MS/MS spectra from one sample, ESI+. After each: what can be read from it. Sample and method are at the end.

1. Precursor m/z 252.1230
55.055 26 C4H7+
70.065 10 C4H8N+
83.049 8 C5H7O+
87.044 20 C4H7O2+
101.060 40 C5H9O2+
107.049 23 C7H7O+
120.081 8 C8H10N+
122.097 21 C8H12N+
137.046 22
146.093 12
147.023 15
152.071 58 C8H10NO2+
165.102 9
166.086 16 C9H12NO2+
195.113 8
207.113 8
234.113 7 C13H16NO3+
252.123 100 C13H18NO4+ precursor
ID: Ion formula C13H18NO4+; adduct and structure open. Estimated probability 0.99. Eluted at 38 s.

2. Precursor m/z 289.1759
55.055 3 C4H7+
70.065 4 C4H8N+
72.081 2 C4H10N+
74.060 3 C3H8NO+
81.034 2 C5H5O+
84.081 2 C5H10N+
86.060 4 C4H8NO+
86.096 8 C5H12N+
88.076 2 C4H10NO+
100.076 5 C5H10NO+
101.060 23 C5H9O2+
118.087 3 C5H12NO2+
131.082 8 C5H11N2O2+
132.102 4 C6H14NO2+
144.102 3 C7H14NO2+
159.076 6 C6H11N2O3+
189.124 5 C8H17N2O3+
289.176 100 C13H25N2O5+ precursor
ID: Ion formula C13H25N2O5+; adduct and structure open. Estimated probability 0.93. Eluted at 44 s.

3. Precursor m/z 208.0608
87.044 3
108.081 4
122.097 5
162.055 100 C9H8NO2+
163.058 10
190.050 6 C10H8NO3+
208.061 2 C10H10NO4+ precursor
ID: C10H10NO4+; most likely C10H9NO4 as [M+H]+. No structure assigned. Estimated probability 0.90. Eluted at 44 s.

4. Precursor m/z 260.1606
83.060 27 C4H7N2+
84.044 50 C4H6NO+
84.081 5
86.096 67 C5H12N+
101.071 4 C4H9N2O+
102.055 6 C4H8NO2+
129.066 29 C5H9N2O2+
132.102 42 C6H14NO2+
169.134 4 C9H17N2O+
196.145 14
197.129 100 C10H17N2O2+
198.132 8
214.144 4
225.123 5
242.150 71 C11H20N3O3+
243.134 44 C11H19N2O4+
243.153 9
244.137 5
ID: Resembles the [M+H]+ spectrum of gamma-Glutamylleucine (CC(C)CC(NC(=O)CCC(N)C(=O)O)C(=O)O, m/z 261.1445); the precursor differs by +HN -O. That gives C11H21N3O4 ([M+H]+). The link is tentative. Eluted at 32 s.

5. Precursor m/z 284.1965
69.070 4 C5H9+
70.065 9 C4H8N+
81.045 16 C4H5N2+
84.081 6 C5H10N+
89.060 8
95.060 9 C5H7N2+
107.061 22 C6H7N2+
124.087 33 C6H10N3+
125.071 28 C6H9N2O+
125.091 5
133.086 5
142.098 38 C6H12N3O+
188.071 5
248.176 25 C14H22N3O+
266.139 7
266.186 100 C14H24N3O2+
267.190 16
284.197 61 C14H26N3O3+ precursor
ID: C14H26N3O3+; most likely C14H25N3O3 as [M+H]+. No structure assigned. Estimated probability 0.88. Eluted at 45 s.
Structure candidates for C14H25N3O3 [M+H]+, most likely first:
CCCCCC(O)CC(=O)NC(CO)Cc1cnc[nH]1 (in silico), p=0.06
O=C(CCCCCCCO)NC(CO)Cc1cnc[nH]1 (in silico), p=0.03
CCC(O)CCCCC(=O)NC(CO)Cc1cnc[nH]1 (in silico), p=0.03
not listed, p=0.88

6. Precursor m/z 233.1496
56.050 10 C3H6N+
58.066 4
74.060 100 C3H8NO+
75.064 4
84.044 3
86.096 26 C5H12N+
101.071 6 C4H9N2O+
132.102 32 C6H14NO2+
133.105 2
142.123 2
169.134 3
187.144 27 C9H19N2O2+
188.148 3
215.139 6 C10H19N2O3+
233.150 14 C10H21N2O4+ precursor
ID: Ion formula C10H21N2O4+; adduct and structure open. Likely class: Carboxylic acids and derivatives. Estimated probability 1.00. Eluted at 32 s.

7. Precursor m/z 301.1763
70.065 7 C4H8N+
72.081 4 C4H10N+
84.081 6 C5H10N+
86.096 15 C5H12N+
89.060 5 C4H9O2+
132.066 3 C5H10NO3+
132.102 3 C6H14NO2+
138.092 3 C8H12NO+
143.118 3 C7H15N2O+
184.097 7 C9H14NO3+
187.108 3 C8H15N2O3+
205.134 7 C12H17N2O+
219.149 3 C13H19N2O+
223.144 9 C12H19N2O2+
247.144 8 C14H19N2O2+
265.154 9 C14H21N2O3+
283.165 11 C14H23N2O4+
301.176 100 C14H25N2O5+ precursor
ID: Ion formula C14H25N2O5+; adduct and structure open. Estimated probability 0.98. Eluted at 44 s.
Structure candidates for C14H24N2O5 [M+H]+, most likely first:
CC12CN3CC(C)(CN(C1)C3C(O)C(O)C(O)CO)C2=O, p=0.18
not listed, p=0.82

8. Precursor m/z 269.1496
55.055 6 C4H7+
59.050 1
69.045 18 C3H5N2+
70.065 2 C4H8N+
74.097 1
82.065 1
83.049 2 C5H7O+
84.081 1 C5H10N+
101.060 11 C5H9O2+
110.071 1
123.092 1
153.041 2
155.043 1
169.097 23 C8H13N2O2+
170.101 2
251.139 1 C13H19N2O3+
252.123 1
269.150 100 C13H21N2O4+ precursor
ID: Best ion formula, uncertain: C13H21N2O4+. Estimated probability 0.69. Eluted at 32 s.
Structure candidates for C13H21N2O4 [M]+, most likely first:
O=C(O)CCCCn1cc[n+](CCCCC(=O)O)c1 (in silico), p=0.17
not listed, p=0.83

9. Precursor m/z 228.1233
70.065 100 C4H8N+
86.097 3
113.964 4
116.071 2
133.032 2
150.092 2
164.107 7 C10H14NO+
182.118 11 C10H16NO2+
183.150 3
196.097 5 C10H14NO3+
210.113 3
228.123 15 C11H18NO4+ precursor
ID: Ion formula C11H18NO4+; adduct and structure open. Likely class: Carboxylic acids and derivatives. Estimated probability 1.00. Eluted at 36 s.

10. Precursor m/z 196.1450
73.029 6
84.044 8
85.028 23
86.096 7 C5H12N+
89.060 16
95.060 100 C5H7N2+
96.044 6
96.064 7
97.028 5
97.076 7
112.087 60 C5H10N3+
127.039 11
145.050 11
151.123 4
178.087 4
178.134 17 C10H16N3+
179.118 16 C10H15N2O+
196.145 54 C10H18N3O+ precursor
ID: [M+H]+ of C10H17N3O; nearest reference CCCCC(=O)NCCc1c[nH]cn1, or a close isomer. Eluted at 41 s.

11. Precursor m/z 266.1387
55.055 14 C4H7+
59.050 2
83.049 4 C5H7O+
101.060 22 C5H9O2+
102.063 1
148.076 1
165.102 4
166.086 55 C9H12NO2+
167.090 5
266.139 100 C14H20NO4+ precursor
ID: Best ion formula, uncertain: C14H20NO4+. Estimated probability 0.83. Eluted at 44 s.

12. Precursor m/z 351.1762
72.081 4 C4H10N+
81.034 5 C5H5O+
85.040 7 C3H5N2O+
86.097 19 C5H12N+
108.044 12 C6H6NO+
132.102 12 C6H14NO2+
140.071 9 C7H10NO2+
143.118 15 C7H15N2O+
153.066 4
156.066 6 C7H10NO3+
189.124 11 C8H17N2O3+
210.113 4 C11H16NO3+
221.129 37 C12H17N2O2+
222.132 6
267.134 100 C13H19N2O4+
268.138 16
297.145 14 C14H21N2O5+
315.155 17 C14H23N2O6+
ID: C14H27N2O8+; most likely C14H26N2O8 as [M+H]+. No structure assigned. Likely class: Carboxylic acids and derivatives. Estimated probability 0.96. Eluted at 36 s.

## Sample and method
Species: Homo sapiens
Acquired on: Q Exactive
Study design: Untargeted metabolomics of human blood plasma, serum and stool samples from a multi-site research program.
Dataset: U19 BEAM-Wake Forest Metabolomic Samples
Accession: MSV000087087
